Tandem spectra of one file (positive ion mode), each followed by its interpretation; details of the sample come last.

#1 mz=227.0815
strong (>30%): 117.0576 [C8H7N+•] 130.0652 [C9H8N+ (loss of C4H3NO2)] 185.0710 [C11H9N2O+ (loss of C2H2O)]
medium (5-30%): 55.0551 69.0707 129.0701 [C10H9+ (loss of C3H2N2O2)] 138.0632 143.0730 [C10H9N+•] 154.0651 [C11H8N+ (loss of C2H3NO2)] 156.0808 [C11H10N+ (loss of C2HNO2)] 157.0762 [C10H9N2+ (loss of C3H2O2)] 158.0602 [C10H8NO+ (loss of C3H3NO)] 167.0706 169.0524 181.0756 [C12H9N2+ (loss of CH2O2)] 183.0919 [C12H11N2+ (loss of CO2)] 209.0703 [C13H9N2O+ (loss of H2O)] 227.0817 [C13H11N2O2+ (precursor)]
weak (<5%): 56.9656 57.0706 67.0550 79.0549 81.0705 83.0861 86.0969 91.0546 [C7H7+] 92.0580 93.0705 95.0496 97.1015 137.0598 148.0755 152.0705 182.0599 [C12H8NO+ (loss of CH3NO)] 182.0829 187.0628
-> C13H11N2O2+; most likely C13H10N2O2 as [M+H]+. No structure assigned. Estimated probability 0.82. CE 27.5.

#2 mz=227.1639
strong (>30%): 85.0654 [C5H9O+] 97.0652 [C6H9O+] 149.0961 [C10H13O+ (loss of C3H10O2)]
medium (5-30%): 55.0551 [C4H7+] 67.0550 [C5H7+] 69.0707 [C5H9+] 71.0499 [C4H7O+] 79.0549 [C6H7+] 81.0706 [C6H9+] 83.0498 [C5H7O+] 91.0547 [C7H7+] 93.0704 [C7H9+] 95.0496 [C6H7O+] 95.0860 [C7H11+] 105.0703 [C8H9+] 107.0495 [C7H7O+] 107.0859 [C8H11+] 109.0651 [C7H9O+] 109.1017 [C8H13+] 119.0857 [C9H11+] 121.0651 [C8H9O+] 121.1014 [C9H13+] 125.0600 [C7H9O2+] 131.0856 [C10H11+ (loss of C3H12O3)] 133.1012 [C10H13+ (loss of C3H10O3)] 137.0962 [C9H13O+ (loss of C4H10O2)] 145.1011 [C11H13+ (loss of C2H10O3)] 149.1321 [C11H17+ (loss of C2H6O3)] 163.1118 [C11H15O+ (loss of C2H8O2)] 165.0912 [C10H13O2+ (loss of C3H10O)] 167.0707 167.1068 [C10H15O2+ (loss of C3H8O)] 191.1066 209.1171
weak (<5%): 111.0443 [C6H7O2+] 117.0698 [C9H9+]
-> C13H23O3+; most likely C13H22O3 as [M+H]+. No structure assigned. Estimated probability 0.92. CE 27.5.

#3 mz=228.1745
strong (>30%): 212.1432 [C15H18N+ (loss of CH4)] 228.1745 [C16H22N+ (precursor)]
weak (<5%): 67.0549 [C5H7+] 95.0858 109.1013 156.0808 [C11H10N+ (loss of C5H12)] 170.0961 171.1043 184.1114 185.1199 198.1277 [C14H16N+ (loss of C2H6)] 213.1505 [C15H19N+•]
-> C16H22N+; most likely C16H21N as [M+H]+. No structure assigned. Estimated probability 0.94. CE 27.5.

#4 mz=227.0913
strong (>30%): 73.0292 [C3H5O2+] 140.0468 [C7H8O3+•] 155.0703 [C8H11O3+ (loss of C3H4O2)] 181.0495 [C9H9O4+ (loss of C2H6O)]
medium (5-30%): 55.0187 [C3H3O+] 55.0551 [C4H7+] 65.0393 [C5H5+] 67.0550 [C5H7+] 69.0706 [C5H9+] 79.0548 [C6H7+] 81.0705 [C6H9+] 85.0291 [C4H5O2+] 85.0654 [C5H9O+] 86.0972 91.0547 [C7H7+] 93.0703 [C7H9+] 95.0497 [C6H7O+] 97.0653 [C6H9O+] 100.1125 105.0702 [C8H9+] 107.0859 [C8H11+] 109.0653 [C7H9O+] 121.0652 [C8H9O+] 121.1014 [C9H13+] 123.0443 [C7H7O2+] 124.0522 125.0237 [C6H5O3+] 125.0599 [C7H9O2+] 131.0857 [C10H11+ (loss of CH4O5)] 139.0755 [C8H11O2+ (loss of C3H4O3)] 149.0597 [C9H9O2+ (loss of C2H6O3)] 149.0963 [C10H13O+ (loss of CH2O4)] 165.0551 [C9H9O3+ (loss of C2H6O2)] 167.0702 [C9H11O3+ (loss of C2H4O2)] 209.0809 [C11H13O4+ (loss of H2O)] 227.0910 [C11H15O5+ (precursor)]
-> Level 4: C11H14O5 | [M+H]+. CE 27.5.

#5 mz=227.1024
strong (>30%): 138.0549 [C7H8NO2+ (loss of C3H7NO2)] 139.0865 [C7H11N2O+ (loss of C3H4O3)] 181.0971 [C9H13N2O2+ (loss of CH2O2)] 185.0921 [C8H13N2O3+ (loss of C2H2O)] 227.1027 [C10H15N2O4+ (precursor)]
medium (5-30%): 55.0551 [C4H7+] 56.9656 67.0551 [C5H7+] 69.0706 [C5H9+] 70.0659 [C4H8N+] 79.0549 [C6H7+] 80.0500 [C5H6N+] 82.0658 [C5H8N+] 83.0860 [C6H11+] 84.0449 [C4H6NO+] 84.0813 [C5H10N+] 92.0501 [C6H6N+] 94.0657 [C6H8N+] 95.0496 [C6H7O+] 106.0654 [C7H8N+] 109.0763 [C6H9N2+] 110.0604 [C6H8NO+] 116.0710 [C5H10NO2+] 120.0445 [C7H6NO+] 121.0761 [C7H9N2+] 122.0602 [C7H8NO+] 123.0918 [C7H11N2+] 124.0760 [C7H10NO+] 137.0475 137.0706 [C7H9N2O+ (loss of C3H6O3)] 140.0707 [C7H10NO2+ (loss of C3H5NO2)] 150.0550 [C8H8NO2+ (loss of C2H7NO2)] 163.0866 [C9H11N2O+ (loss of CH2O2 + H2O)] 167.0703 [C9H11O3+ (loss of CH4N2O)] 168.0659 [C8H10NO3+ (loss of C2H5NO)]
weak (<5%): 186.0764 [C8H12NO4+ (loss of C2H3N)]
-> C10H15N2O4+; most likely C10H14N2O4 as [M+H]+. No structure assigned. Estimated probability 0.84. CE 27.5.

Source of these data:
Species named by the depositors: Sesbania cannabina
Acquired on: Q Exactive
Dataset: Reference metabolome of Sesbania cannabina, several tissues, redundant spectra removed
